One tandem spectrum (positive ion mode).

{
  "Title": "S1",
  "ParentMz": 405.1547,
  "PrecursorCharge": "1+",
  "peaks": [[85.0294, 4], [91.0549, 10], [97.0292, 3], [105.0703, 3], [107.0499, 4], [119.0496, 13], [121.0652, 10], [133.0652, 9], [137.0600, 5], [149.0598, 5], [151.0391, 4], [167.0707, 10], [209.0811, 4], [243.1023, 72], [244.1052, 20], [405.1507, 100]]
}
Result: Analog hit: E-Resveratroloside | OCC1OC(Oc2ccc(C=Cc3cc(O)cc(O)c3)cc2)C(O)C(O)C1O | [M+H]+ | delta +14.0157 | +CH2. (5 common, 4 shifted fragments) Ion C21H25O8+, neutral C21H24O8. The link is tentative. It comes off at 13.0 min.
Peak assignments: 243.1023: C15H15O3+ (C6H10O5 lost); 149.0598: C9H9O2+; 133.0652: C9H9O+; 121.0652: C8H9O+; 119.0496: C8H7O+; 107.0499: C7H7O+; 105.0703: C8H9+; 97.0292: C5H5O2+; 91.0549: C7H7+; 85.0294: C4H5O2+

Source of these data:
Sample origin: Cyrtopodium glutiniferum
MS platform: Q Exactive Plus
Preparation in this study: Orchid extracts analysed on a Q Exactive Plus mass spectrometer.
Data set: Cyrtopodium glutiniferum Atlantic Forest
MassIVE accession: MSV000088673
